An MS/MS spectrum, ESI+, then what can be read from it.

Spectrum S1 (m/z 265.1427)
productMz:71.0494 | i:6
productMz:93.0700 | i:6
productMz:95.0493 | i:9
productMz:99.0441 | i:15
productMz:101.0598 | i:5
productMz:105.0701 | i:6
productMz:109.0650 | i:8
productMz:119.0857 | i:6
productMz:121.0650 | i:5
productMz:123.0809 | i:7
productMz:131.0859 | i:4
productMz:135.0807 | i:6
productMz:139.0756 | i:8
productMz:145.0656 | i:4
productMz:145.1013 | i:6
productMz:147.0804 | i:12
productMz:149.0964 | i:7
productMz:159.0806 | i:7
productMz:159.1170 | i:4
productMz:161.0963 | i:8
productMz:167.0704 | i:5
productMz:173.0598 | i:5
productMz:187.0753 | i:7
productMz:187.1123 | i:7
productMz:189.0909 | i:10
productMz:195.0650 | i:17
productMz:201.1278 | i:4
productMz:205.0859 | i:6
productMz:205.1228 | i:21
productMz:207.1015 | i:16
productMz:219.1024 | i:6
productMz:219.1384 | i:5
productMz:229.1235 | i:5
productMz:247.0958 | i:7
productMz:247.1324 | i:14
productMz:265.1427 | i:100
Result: Composition C15H21O4+; not identified further. Eluted at 136 s.
Fragment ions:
  m/z 265.1427 precursor
  m/z 247.1324 C15H19O3+ (loss of H2O)
  m/z 229.1235 C15H17O2+ (loss of 2 H2O)
  m/z 219.1384 C14H19O2+ (loss of CH2O2)
  m/z 219.1024 C13H15O3+ (loss of C2H6O)
  m/z 207.1015 C12H15O3+ (loss of C3H6O)
  m/z 205.1228 C13H17O2+ (loss of C2H4O2)
  m/z 205.0859 C12H13O3+ (loss of C3H8O)
  m/z 201.1278 C14H17O+ (loss of CH2O2 + H2O)
  m/z 195.0650 C10H11O4+ (loss of C5H10)
  m/z 189.0909 C12H13O2+ (loss of C3H8O2)
  m/z 187.1123 C13H15O+ (loss of C2H6O3)
  m/z 187.0753 C12H11O2+ (loss of C3H10O2)
  m/z 167.0704 C9H11O3+ (loss of C6H10O)
  m/z 161.0963 C11H13O+ (loss of C4H8O3)
  m/z 159.1170 C12H15+ (loss of C3H6O4)
  m/z 159.0806 C11H11O+ (loss of C4H10O3)
  m/z 149.0964 C10H13O+ (loss of C5H8O3)
  m/z 147.0804 C10H11O+ (loss of C5H10O3)
  m/z 145.1013 C11H13+ (loss of C4H8O4)
  m/z 145.0656 C10H9O+ (loss of C5H12O3)
  m/z 139.0756 C8H11O2+ (loss of C7H10O2)
  m/z 135.0807 C9H11O+ (loss of C6H10O3)
  m/z 131.0859 C10H11+ (loss of C5H10O4)
  m/z 123.0809 C8H11O+ (loss of C7H10O3)
  m/z 121.0650 C8H9O+ (loss of C7H12O3)
  m/z 119.0857 C9H11+ (loss of C6H10O4)
  m/z 109.0650 C7H9O+ (loss of C8H12O3)
  m/z 105.0701 C8H9+ (loss of C7H12O4)
  m/z 101.0598 C5H9O2+ (loss of C10H12O2)
  m/z 99.0441 C5H7O2+ (loss of C10H14O2)
  m/z 95.0493 C6H7O+ (loss of C9H14O3)
  m/z 93.0700 C7H9+ (loss of C8H12O4)
  m/z 71.0494 C4H7O+ (loss of C11H14O3)

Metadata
Species: Homo sapiens
Acquired on: Q Exactive
Swab type: S3
Material: feces
Extract: 100% water
Method: C18 RP-UHPLC Q Exactive positive
Project: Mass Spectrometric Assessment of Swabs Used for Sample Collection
Keywords: Swab, metabolomics, GNPS, feces
